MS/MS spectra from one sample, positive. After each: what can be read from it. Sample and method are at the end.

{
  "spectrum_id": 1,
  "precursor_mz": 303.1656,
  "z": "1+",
  "peakList": {"70.0654": 4, "72.0811": [13, "C4H10N+"], "83.0605": 3, "84.0809": 3, "86.0965": [4, "C5H12N+"], "110.0713": [100, "C5H8N3+ (C7H15NO5 lost)"], "111.0747": 2, "120.0808": 3, "129.1022": 3, "133.0609": 2, "138.0663": 4, "156.0769": [15, "C6H10N3O2+ (C6H13NO3 lost)"], "212.1182": 3, "257.1396": 4, "285.1340": 8}
}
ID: Ion C12H23N4O5+, likely [M+H]+ of C12H22N4O5; structure open. Confidence 0.96. Eluted at 0.4 min.

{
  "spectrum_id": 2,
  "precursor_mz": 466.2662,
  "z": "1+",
  "peakList": {"56.0500": [5, "C3H6N+"], "70.0656": [12, "C4H8N+"], "72.0812": [10, "C4H10N+"], "84.0447": [5, "C4H6NO+"], "84.0810": [73, "C5H10N+"], "86.0967": [4, "C5H12N+"], "99.0555": [5, "C4H7N2O+"], "110.0713": [11, "C5H8N3+"], "120.0809": [100, "C8H10N+"], "129.1023": 8, "129.1388": [5, "C7H17N2+"], "130.0864": [29, "C6H12NO2+"], "130.1230": [5, "C7H16NO+"], "145.0611": [5, "C5H9N2O3+"], "175.1443": [57, "C8H19N2O2+"], "322.2129": [10, "C17H28N3O3+ (C5H8N2O3 lost)"], "448.2565": [6, "C22H34N5O5+ (H2O lost)"], "466.2685": [75, "precursor"]}
}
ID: Ion C22H36N5O6+, likely [M+H]+ of C22H35N5O6; structure open. Confidence 0.92. Eluted at 0.4 min.
Candidates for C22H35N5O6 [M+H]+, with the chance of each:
- CN(C)CCCCC(NC(=O)C(Cc1ccccc1)NC(=O)C(CO)NC(=O)CN)C(=O)O (in silico) 22%
- other 78%

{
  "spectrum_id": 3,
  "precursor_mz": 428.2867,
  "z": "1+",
  "peakList": {"70.0655": [53, "C4H8N+"], "72.0812": [6, "C4H10N+"], "84.0810": [37, "C5H10N+"], "86.0967": [23, "C5H12N+"], "101.1077": [5, "C5H13N2+"], "110.0715": [27, "C5H8N3+"], "116.0705": [4, "C5H10NO2+"], "129.1024": 100, "130.0865": 4, "147.0766": [4, "C5H11N2O3+"], "147.1132": [9, "C6H15N2O2+"], "156.0771": [9, "C6H10N3O2+"], "157.1340": [13, "C8H17N2O+"], "187.1080": [28, "C8H15N2O3+"], "226.1550": [7, "C11H20N3O2+"], "229.1546": [5, "C11H21N2O3+ (C9H17N3O2 lost)"], "244.1658": [32, "C11H22N3O3+ (C9H16N2O2 lost)"], "329.1557": 8}
}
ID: Ion C20H38N5O5+, likely [M+H]+ of C20H37N5O5; structure open. Confidence 1.00. Eluted at 0.5 min.

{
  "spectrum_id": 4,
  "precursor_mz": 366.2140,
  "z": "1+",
  "peakList": {"70.0655": [62, "C4H8N+"], "72.0811": [13, "C4H10N+"], "84.0446": [11, "C4H6NO+"], "84.0810": [20, "C5H10N+"], "86.0966": [36, "C5H12N+"], "110.0715": [83, "C5H8N3+"], "120.0809": [11, "C8H10N+"], "129.1023": 18, "130.0502": [7, "C5H8NO3+"], "156.0771": [100, "C6H10N3O2+"], "183.1497": [9, "C10H19N2O+ (C7H9N3O3 lost)"], "223.1555": [7, "C11H19N4O+ (C6H9NO3 lost)"], "229.1552": [13, "C11H21N2O3+ (C6H7N3O lost)"], "235.1195": [30, "C11H15N4O2+ (C6H13NO2 lost)"], "251.1507": [8, "C12H19N4O2+ (C5H9NO2 lost)"], "253.1298": [18, "C11H17N4O3+ (C6H11NO lost)"], "330.1925": [10, "C17H24N5O2+ (2 H2O lost)"], "348.2035": [8, "C17H26N5O3+ (H2O lost)"]}
}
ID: Ion C17H28N5O4+, likely [M+H]+ of C17H27N5O4; structure open. Confidence 0.96. Eluted at 0.5 min.
Candidates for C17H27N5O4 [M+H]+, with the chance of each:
- CC(C)CC(N)C(=O)N1CCCC1C(=O)NC(Cc1cnc[nH]1)C(=O)O 49%
- CCC(C)C(N)C(=O)N1CCCC1C(=O)NC(Cc1cnc[nH]1)C(=O)O 6%
- other 45%

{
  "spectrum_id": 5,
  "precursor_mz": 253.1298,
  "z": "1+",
  "peakList": {"70.0655": [58, "C4H8N+ (C7H9N3O3 lost)"], "84.0810": 3, "86.0966": [6, "C5H12N+ (C6H5N3O3 lost)"], "110.0714": [62, "C5H8N3+ (C6H9NO3 lost)"], "116.0707": 4, "120.0809": [18, "C8H10N+ (C3H7N3O3 lost)"], "136.0759": [20, "C8H10NO+ (C3H7N3O2 lost)"], "138.0665": 3, "156.0770": [100, "C6H10N3O2+ (C5H7NO lost)"], "162.1030": 4, "166.0614": [7, "C7H8N3O2+ (C4H9NO lost)"], "182.0812": 3, "195.1128": 2, "207.1250": 3, "235.1193": [47, "C11H15N4O2+ (H2O lost)"], "253.1303": [14, "precursor"]}
}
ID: Ion formula C11H17N4O3+; adduct and structure open. Likely class: Carboxylic acids and derivatives. Confidence 1.00. Eluted at 0.5 min.

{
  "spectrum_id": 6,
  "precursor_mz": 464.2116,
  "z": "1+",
  "peakList": {"70.0655": [11, "C4H8N+"], "72.0811": [6, "C4H10N+"], "84.0810": [4, "C5H10N+"], "86.0966": [11, "C5H12N+"], "102.0550": [3, "C4H8NO2+"], "104.0529": 3, "110.0714": [3, "C5H8N3+"], "129.1024": 4, "156.0766": [3, "C6H10N3O2+"], "209.0895": [4, "C8H14N2NaO3+"], "266.1113": [5, "C10H17N3NaO4+ (C9H14N2O3 lost)"], "296.1214": 11, "306.1425": 4, "321.1544": [7, "C13H22N4NaO4+ (C6H9NO3 lost)"], "337.1489": [9, "C13H22N4NaO5+ (C6H9NO2 lost)"], "367.1594": [29, "C14H24N4NaO6+ (C5H7NO lost)"], "434.2022": [7, "C18H29N5NaO6+ (CH2O lost)"], "464.2120": [100, "precursor"]}
}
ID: Ion C19H31N5NaO7+, likely [M+Na]+ of C19H31N5O7; structure open. Likely class: Polypeptides. Confidence 0.92. Eluted at 0.5 min.
Candidates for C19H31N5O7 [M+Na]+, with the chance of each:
- CC(NC(=O)C1CCCN1C(=O)C(C)NC(=O)C(N)CO)C(=O)N1CCCC1C(=O)O (in silico) 21%
- other 79%

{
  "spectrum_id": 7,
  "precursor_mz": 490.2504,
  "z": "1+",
  "peakList": {"70.0655": [46, "C4H8N+"], "72.0812": [35, "C4H10N+"], "84.0446": [47, "C4H6NO+"], "84.0810": [30, "C5H10N+"], "86.0966": [100, "C5H12N+"], "101.0711": [50, "C4H9N2O+"], "102.0551": [22, "C4H8NO2+"], "104.0530": 30, "120.0655": [17, "C4H10NO3+"], "129.1023": 43, "130.0500": [19, "C5H8NO3+"], "147.0767": [21, "C5H11N2O3+"], "197.1286": [27, "C10H17N2O2+"], "204.0980": [18, "C7H14N3O4+"], "213.0877": [17, "C9H13N2O4+"], "215.1396": [27, "C10H19N2O3+"], "230.1137": [44, "C9H16N3O4+"], "231.0982": [27, "C9H15N2O5+"]}
}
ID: Ion C20H36N5O9+, likely [M+H]+ of C20H35N5O9; structure open. Confidence 0.95. Eluted at 0.6 min.

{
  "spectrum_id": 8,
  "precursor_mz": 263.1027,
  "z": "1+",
  "peakList": {"70.0292": [9, "C3H4NO+ (C10H11NO3 lost)"], "70.0656": [23, "C4H8N+ (C9H7NO4 lost)"], "84.0447": 9, "84.0810": [11, "C5H10N+ (C8H5NO4 lost)"], "86.0967": 14, "91.0544": [49, "C7H7+ (C6H8N2O4 lost)"], "103.0544": [13, "C8H7+ (C5H8N2O4 lost)"], "120.0810": [35, "C8H10N+ (C5H5NO4 lost)"], "130.0655": [9, "C9H8N+ (C4H7NO4 lost)"], "131.0496": [14, "C9H7O+ (C4H8N2O3 lost)"], "157.0649": [12, "C11H9O+ (C2H6N2O3 lost)"], "172.0760": [28, "C11H10NO+ (C2H5NO3 lost)"], "175.0868": [78, "C10H11N2O+ (C3H4O3 lost)"], "182.0599": [15, "C12H8NO+ (CH7NO3 lost)"], "200.0710": [100, "C12H10NO2+ (CH5NO2 lost)"], "221.0920": [17, "C11H13N2O3+ (C2H2O lost)"], "245.0925": [9, "C13H13N2O3+ (H2O lost)"], "246.0757": [14, "C13H12NO4+ (NH3 lost)"]}
}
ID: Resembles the [M+H]+ spectrum of asparaginyl-phenylalanine (NC(=O)CC(N)C(=O)NC(Cc1ccccc1)C(=O)O, m/z 280.1292); the precursor differs by -H3N. That gives C13H15N2O4+. Most simply ammonia lost, in the source or from an ammonium adduct, position undetermined. Treat the relationship as a lead only. Eluted at 0.7 min.

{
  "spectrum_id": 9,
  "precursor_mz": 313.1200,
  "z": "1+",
  "peakList": {"56.0500": [24, "C3H6N+"], "61.0110": [7, "C2H5S+"], "70.0655": [18, "C4H8N+"], "72.0811": [16, "C4H10N+"], "83.0606": [7, "C4H7N2+"], "84.0446": [11, "C4H6NO+"], "84.0810": [9, "C5H10N+"], "86.0965": [24, "C5H12N+"], "101.0711": [6, "C4H9N2O+"], "104.0529": [61, "C4H10NS+"], "110.0714": 10, "129.1023": 7, "136.0759": [100, "C8H10NO+ (C6H11NO3S lost)"], "150.0584": [6, "C5H12NO2S+ (C9H9NO2 lost)"], "154.0973": 10, "182.0809": [6, "C9H12NO3+ (C5H9NOS lost)"], "199.0697": 9, "201.1236": [6, "C9H17N2O3+ (C5H4OS lost)"]}
}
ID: Ion C14H21N2O4S+, likely [M+H]+ of C14H20N2O4S; structure open. Likely class: Carboxylic acids and derivatives. Confidence 0.90. Eluted at 0.8 min.
Candidates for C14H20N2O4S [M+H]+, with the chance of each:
- Methionyl-tyrosine, CSCCC(N)C(=O)NC(Cc1ccc(O)cc1)C(=O)O 49%
- Tyr-Met, CSCCC(NC(=O)C(N)Cc1ccc(O)cc1)C(=O)O 4%
- other 47%

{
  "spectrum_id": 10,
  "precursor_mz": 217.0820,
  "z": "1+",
  "peakList": {"60.0448": [28, "C2H6NO+ (C6H7NO4 lost)"], "70.0655": [100, "C4H8N+ (C4H5NO5 lost)"], "72.0812": [60, "C4H10N+ (C4H3NO5 lost)"], "74.0604": [26, "C3H8NO+ (C5H5NO4 lost)"], "84.0446": [22, "C4H6NO+ (C4H7NO4 lost)"], "84.0808": [8, "C5H10N+ (C3H3NO5 lost)"], "86.0965": [35, "C5H12N+ (C3HNO5 lost)"], "102.0550": [20, "C4H8NO2+ (C4H5NO3 lost)"], "105.0658": [8, "C3H9N2O2+ (C5H4O3 lost)"], "110.0713": 8, "124.1123": 19, "126.0552": [21, "C6H8NO2+ (C2H5NO3 lost)"], "129.0665": [9, "C5H9N2O2+ (C3H4O3 lost)"], "154.0501": [17, "C7H8NO3+ (CH5NO2 lost)"], "169.1339": 21, "171.0765": [9, "C7H11N2O3+ (CH2O2 lost)"], "172.1145": 13, "194.9431": 8}
}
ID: Ion formula C8H13N2O5+; adduct and structure open. Confidence 0.96. Eluted at 0.9 min.

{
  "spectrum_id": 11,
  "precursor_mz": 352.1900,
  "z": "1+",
  "peakList": {"70.0655": [29, "C4H8N+"], "72.0811": [100, "C4H10N+"], "84.0447": [18, "C4H6NO+"], "84.0809": [33, "C5H10N+"], "86.0965": [87, "C5H12N+"], "104.0530": [13, "C4H10NS+"], "110.0715": [35, "C5H8N3+"], "120.0808": [92, "C8H10N+"], "121.0843": 6, "129.1025": 44, "130.0499": [6, "C5H8NO3+"], "136.0759": [53, "C8H10NO+"], "147.1134": [6, "C6H15N2O2+"], "159.1134": [12, "C7H15N2O2+ (C7H15NO3S lost)"], "177.1024": [18, "C10H13N2O+ (C4H17NO4S lost)"], "219.1496": [8, "C13H19N2O+ (CH11NO4S lost)"], "249.1595": [20, "C14H21N2O2+ (H9NO3S lost)"], "352.1852": 6}
}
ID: Ion formula C14H30N3O5S+; adduct and structure open. Another ion of the same compound would help confirm this. Confidence 0.92. Eluted at 0.9 min.

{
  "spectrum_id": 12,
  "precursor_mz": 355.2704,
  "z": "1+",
  "peakList": {"70.0655": [25, "C4H8N+"], "72.0811": [11, "C4H10N+"], "84.0445": [10, "C4H6NO+"], "84.0810": [100, "C5H10N+"], "86.0965": [40, "C5H12N+"], "110.0713": [25, "C5H8N3+"], "120.0811": [5, "C8H10N+"], "129.1025": 22, "156.0771": [10, "C6H10N3O2+ (C12H25NO lost)"], "197.1651": [46, "C11H21N2O+ (C7H14N2O2 lost)"], "199.0695": 4, "214.1926": [5, "C11H24N3O+ (C7H11NO2 lost)"], "224.1758": [15, "C12H22N3O+ (C6H13NO2 lost)"], "312.1540": 6, "320.2344": [9, "C18H30N3O2+ (H2O + NH3 lost)"], "327.2748": [9, "C17H35N4O2+ (CO lost)"], "337.2590": [19, "C18H33N4O2+ (H2O lost)"], "355.2730": [20, "precursor"]}
}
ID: Ion C18H35N4O3+, likely [M+H]+ of C18H34N4O3; structure open. Confidence 0.72. Eluted at 1.0 min.

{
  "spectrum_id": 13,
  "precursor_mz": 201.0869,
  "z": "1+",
  "peakList": {"60.0448": [7, "C2H6NO+ (C6H7NO3 lost)"], "70.0656": 3, "72.0812": [12, "C4H10N+ (C4H3NO4 lost)"], "84.0446": [30, "C4H6NO+ (C4H7NO3 lost)"], "86.0966": [54, "C5H12N+ (C3HNO4 lost)"], "87.0554": [8, "C3H7N2O+ (C5H6O3 lost)"], "101.0711": [6, "C4H9N2O+ (C4H4O3 lost)"], "102.0551": [100, "C4H8NO2+ (C4H5NO2 lost)"], "110.0599": [5, "C6H8NO+ (C2H5NO3 lost)"], "128.0708": 3, "128.1073": 6, "138.0552": 3, "141.1024": 9, "155.0817": [18, "C7H11N2O2+ (CH2O2 lost)"], "155.9749": 3, "156.1025": 7, "173.0929": [13, "C7H13N2O3+ (CO lost)"], "173.1285": 21}
}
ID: Ion formula C8H13N2O4+; adduct and structure open. Likely class: Carboxylic acids and derivatives. Confidence 0.99. Eluted at 1.0 min.

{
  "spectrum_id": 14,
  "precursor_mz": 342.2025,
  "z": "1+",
  "peakList": {"55.0549": 2, "70.0655": [28, "C4H8N+"], "72.0811": [100, "C4H10N+"], "84.0445": [19, "C4H6NO+"], "84.0811": [17, "C5H10N+"], "86.0966": [51, "C5H12N+"], "87.0558": 2, "102.0546": 2, "110.0717": [6, "C5H8N3+"], "118.0863": [87, "C5H12NO2+"], "120.0810": 2, "129.0658": [21, "C5H9N2O2+"], "129.1026": 13, "156.0775": 3, "182.1280": 3, "197.1289": [49, "C10H17N2O2+ (C6H11NO3 lost)"], "198.1311": 2, "225.1243": 4}
}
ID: Ion formula C16H28N3O5+; adduct and structure open. Confidence 1.00. Eluted at 1.8 min.
Candidates, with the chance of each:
- Glu-Ile-Val, CCC(C)C(NC(=O)C(N)CCC(=O)O)C(=O)NC(C(=O)O)C(C)C as [M+H-H2O]+ 11%
- CCC(C)C(NC(=O)C1CCC(=O)N1)C(=O)NC(C(=O)O)C(C)C as [M+H]+ (in silico) 9%
- other 80%

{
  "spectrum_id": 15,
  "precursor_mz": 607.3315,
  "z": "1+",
  "peakList": {"70.0654": [31, "C4H8N+"], "72.0811": [100, "C4H10N+"], "74.0604": [7, "C3H8NO+"], "84.0808": [10, "C5H10N+"], "86.0965": [16, "C5H12N+"], "96.9730": 9, "114.0179": [7, "C4H4NO3+"], "120.9551": 7, "171.0768": [17, "C7H11N2O3+"], "189.0868": [12, "C7H13N2O4+"], "215.1394": [12, "C10H19N2O3+"], "270.1455": [56, "C12H20N3O4+"], "287.7799": 7, "288.1568": 15}
}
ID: Ion formula C25H47N6O11+; adduct and structure open. Confidence 0.92. Eluted at 1.8 min.

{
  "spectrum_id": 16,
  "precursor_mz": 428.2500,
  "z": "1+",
  "peakList": {"70.0655": [100, "C4H8N+"], "72.0811": [30, "C4H10N+"], "84.0446": [23, "C4H6NO+"], "84.0811": [41, "C5H10N+"], "86.0967": [50, "C5H12N+"], "104.0530": 10, "110.0713": [21, "C5H8N3+"], "116.0708": [8, "C5H10NO2+"], "129.1023": 40, "136.0757": [24, "C8H10NO+"], "147.1121": [14, "C6H15N2O2+"], "155.0815": [10, "C7H11N2O2+"], "157.0967": [7, "C7H13N2O2+"], "217.1187": [8, "C9H17N2O4+"], "229.1557": [10, "C11H21N2O3+ (C8H13N3O3 lost)"], "244.1658": [30, "C11H22N3O3+ (C8H12N2O3 lost)"], "410.2401": [11, "C19H32N5O5+ (H2O lost)"], "428.2521": [9, "precursor"]}
}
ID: Ion formula C19H34N5O6+; adduct and structure open. Another ion of the same compound would help confirm this. Confidence 0.92. Eluted at 1.9 min.

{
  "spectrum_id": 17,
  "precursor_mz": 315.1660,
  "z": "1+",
  "peakList": {"70.0655": [25, "C4H8N+"], "72.0812": [15, "C4H10N+"], "84.0447": [12, "C4H6NO+"], "84.0810": [27, "C5H10N+"], "86.0966": [100, "C5H12N+"], "87.0554": [6, "C3H7N2O+"], "87.0999": 6, "102.0915": [27, "C5H12NO+"], "110.0716": [8, "C5H8N3+"], "120.0809": [5, "C8H10N+ (C5H13N3O5 lost)"], "129.1022": 16, "173.1289": [6, "C8H17N2O2+ (C5H6N2O3 lost)"], "180.1134": [12, "C9H14N3O+ (C4H9NO4 lost)"], "184.0722": [8, "C7H10N3O3+ (C6H13NO2 lost)"], "199.1800": [9, "C11H23N2O+ (C2N2O4 lost)"], "226.1183": [8, "C10H16N3O3+ (C3H7NO2 lost)"], "298.1402": [5, "C13H20N3O5+ (NH3 lost)"], "315.1673": [6, "precursor"]}
}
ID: Ion formula C13H23N4O5+; adduct and structure open. Confidence 0.91. Eluted at 2.0 min.

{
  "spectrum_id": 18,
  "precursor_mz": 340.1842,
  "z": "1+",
  "peakList": {"60.0449": [7, "C2H6NO+"], "70.0655": [90, "C4H8N+"], "72.0812": [46, "C4H10N+"], "74.0604": [11, "C3H8NO+"], "84.0446": [50, "C4H6NO+"], "84.0810": [84, "C5H10N+"], "86.0966": [80, "C5H12N+"], "102.0551": [21, "C4H8NO2+"], "110.0715": [59, "C5H8N3+"], "120.0809": [100, "C8H10N+"], "128.0320": [14, "C3H7NNaO3+"], "129.1023": 73, "130.0502": [12, "C5H8NO3+"], "130.0864": [11, "C6H12NO2+"], "136.0760": [13, "C8H10NO+"], "227.1009": [17, "C8H16N2NaO4+ (C6H11NO lost)"], "241.1152": [25, "C9H18N2NaO4+ (C5H9NO lost)"], "340.1859": [84, "precursor"]}
}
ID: Ion C14H27N3NaO5+, likely [M+Na]+ of C14H27N3O5; structure open. Another ion of the same compound would help confirm this. Confidence 0.92. Eluted at 2.1 min.

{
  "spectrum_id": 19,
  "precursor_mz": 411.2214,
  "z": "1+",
  "peakList": {"70.0655": [38, "C4H8N+"], "72.0811": [13, "C4H10N+"], "84.0445": [11, "C4H6NO+"], "84.0809": [21, "C5H10N+"], "86.0966": [47, "C5H12N+"], "102.0548": [6, "C4H8NO2+"], "104.0530": 9, "110.0715": [14, "C5H8N3+"], "120.0809": [12, "C8H10N+"], "129.1022": 19, "136.0759": [11, "C8H10NO+"], "182.0818": [6, "C9H12NO3+"], "199.0688": 12, "298.1374": 8, "312.1531": 17, "324.1910": [5, "C16H26N3O4+ (C3H5NO2 lost)"], "381.2108": 13, "411.2219": [100, "precursor"]}
}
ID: Ion formula C19H31N4O6+; adduct and structure open. May be an in-source fragment. Confidence 0.96. Eluted at 2.2 min.

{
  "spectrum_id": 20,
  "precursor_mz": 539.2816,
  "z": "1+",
  "peakList": {"70.0655": [100, "C4H8N+"], "72.0812": [42, "C4H10N+"], "74.0604": [11, "C3H8NO+"], "84.0446": [32, "C4H6NO+"], "84.0810": [40, "C5H10N+"], "86.0966": [83, "C5H12N+"], "101.0711": [6, "C4H9N2O+"], "102.0552": [17, "C4H8NO2+"], "110.0714": [39, "C5H8N3+"], "115.0867": [6, "C5H11N2O+"], "120.0810": [18, "C8H10N+"], "129.1025": 49, "136.0757": [36, "C8H10NO+"], "141.1024": [11, "C7H13N2O+"], "156.0770": [10, "C6H10N3O2+"], "327.1289": [13, "C13H19N4O6+"], "426.1969": [18, "C18H28N5O7+ (C6H11NO lost)"], "539.2810": [50, "precursor"]}
}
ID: Ion formula C24H39N6O8+; adduct and structure open. Another ion of the same compound would help confirm this. Confidence 0.92. Eluted at 2.3 min.

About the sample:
Sample origin: Mus musculus
Instrument: Q Exactive
Extract: methanol-water (1:1)
Method: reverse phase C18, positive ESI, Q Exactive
Data set: ABX 3D Mouse Plates 1-16
